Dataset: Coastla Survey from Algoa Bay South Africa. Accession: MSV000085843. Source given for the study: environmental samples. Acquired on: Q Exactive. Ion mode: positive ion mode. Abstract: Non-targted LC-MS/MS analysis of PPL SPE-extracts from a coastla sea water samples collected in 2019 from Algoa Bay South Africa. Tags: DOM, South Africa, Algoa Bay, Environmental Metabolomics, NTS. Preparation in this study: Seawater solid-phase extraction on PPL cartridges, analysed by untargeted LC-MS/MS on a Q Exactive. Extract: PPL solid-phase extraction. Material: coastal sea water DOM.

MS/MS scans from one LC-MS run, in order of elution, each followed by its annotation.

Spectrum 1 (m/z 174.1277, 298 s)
112.1077:2 118.0655:13[C8H8N+ (loss of C4H8)] 130.0394:4 130.9666:3 132.0810:22[C9H10N+ (loss of C3H6)] 133.8525:3 144.0809:4[C10H10N+ (loss of C2H6)] 145.0887:3[C10H11N+•] 146.0594:4 148.9766:5 159.1040:6[C11H13N+•] 169.0354:3 174.1275:100[C12H16N+ precursor]
Annotation?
Likely formula C12H15N ([M+H]+, ion C12H16N+). (p = 0.91).
Candidates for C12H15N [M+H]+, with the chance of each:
  2,2,4-Trimethyl-1,2-dihydroquinoline, CC1=CC(C)(C)Nc2ccccc21: 33%
  8b-methyl-2,3,3a,4-tetrahydro-1H-cyclopenta[b]indole, CC12CCCC1Nc1ccccc12: 4%
  not listed: 63%

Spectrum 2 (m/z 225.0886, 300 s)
109.0052:10[C2H6O3P+] 136.9998:100[C3H6O4P+ (loss of C5H12O)] 151.0155:7[C4H8O4P+ (loss of C4H10O)] 165.0311:48[C5H10O4P+ (loss of C3H8O)] 193.0625:28[C7H14O4P+ (loss of CH4O)] 225.0889:5[C8H18O5P+ precursor]
Which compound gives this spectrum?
Likely formula C8H17O5P ([M+H]+, ion C8H18O5P+). Class: Organic phosphonic acids and derivatives. (p = 0.99).
Candidates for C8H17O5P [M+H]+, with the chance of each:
  methyl 3-diethoxyphosphorylpropanoate, CCOP(=O)(CCC(=O)OC)OCC: 17%
  1-diethoxyphosphoryl-3-methoxypropan-2-one, CCOP(=O)(CC(=O)COC)OCC: 6%
  not listed: 77%

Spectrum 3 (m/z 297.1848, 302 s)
141.0699:8[C11H9+] 167.0852:7[C13H11+] 169.1009:10[C13H13+] 171.1168:11[C13H15+] 183.1168:19[C14H15+] 195.1163:14[C15H15+] 197.1323:8[C15H17+] 209.1328:13[C16H17+ (loss of C4H8O2)] 218.1092:10 219.1172:22[C17H15+ (loss of C3H10O2)] 232.9281:18 235.1484:11[C18H19+ (loss of C2H6O2)] 237.1640:40[C18H21+ (loss of C2H4O2)] 250.9372:11 251.1794:15[C19H23+ (loss of CH2O2)] 261.1638:100[C20H21+ (loss of 2 H2O)] 279.1744:22[C20H23O+ (loss of H2O)] 297.1851:85[C20H25O2+ precursor]
What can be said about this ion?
Composition C20H25O2+; not identified further. (p = 1.00)

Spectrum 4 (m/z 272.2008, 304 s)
94.0656:41[C6H8N+] 95.0860:7[C7H11+] 107.0858:4[C8H11+] 121.1014:79[C9H13+] 123.0806:32[C8H11O+] 135.1169:100[C10H15+] 161.1325:5[C12H17+] 179.1430:26[C12H19O+ (loss of C6H7N)]
Annotation?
Composition C18H26NO+; not identified further. (p = 1.00)

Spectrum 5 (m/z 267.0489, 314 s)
143.0730:20[C10H9N+•] 221.9912:100[C10H9BrN+ (loss of C2H7N)] 267.0491:29[C12H16BrN2+ precursor]
What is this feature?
Likely formula C12H15BrN2 ([M+H]+, ion C12H16BrN2+). Class: Indoles and derivatives. (p = 0.99).
Candidates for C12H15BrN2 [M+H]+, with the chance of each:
  5-Bromo-DMT, CN(C)CCc1c[nH]c2ccc(Br)cc12: 25%
  2-(6-bromo-1H-indol-3-yl)-N,N-dimethylethanamine, CN(C)CCc1c[nH]c2cc(Br)ccc12: 7%
  not listed: 68%

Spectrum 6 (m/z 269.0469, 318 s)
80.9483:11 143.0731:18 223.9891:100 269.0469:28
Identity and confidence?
No annotation.

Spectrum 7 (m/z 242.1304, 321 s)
168.0574:100[C9H11ClN+ (loss of C4H10O)] 186.0680:16[C9H13ClNO+ (*NC(C)C(O)c1cccc(Cl)c1)] 242.1321:11[C13H21ClNO+ precursor]
Identity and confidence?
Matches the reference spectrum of threo-Dihydrobupropion. Formula C13H20ClNO, ion [M+H]+, structure C(C)(NC(C)(C)C)C(O)c1cccc(Cl)c1. Class: Benzenoids > Benzene and substituted derivatives.

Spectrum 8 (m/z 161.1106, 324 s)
88.0221:81[C3H6NS+ (loss of C4H11N)] 116.0531:100[C5H10NS+ (loss of C2H7N)] 161.1105:14[C7H17N2S+ precursor]
Identity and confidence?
Likely formula C7H16N2S ([M+H]+, ion C7H17N2S+). Class: Thioureas. (p = 0.97).
Candidates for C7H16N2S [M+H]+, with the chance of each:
  1,1-diethyl-3,3-dimethylthiourea, CCN(CC)C(=S)N(C)C: 27%
  not listed: 73%
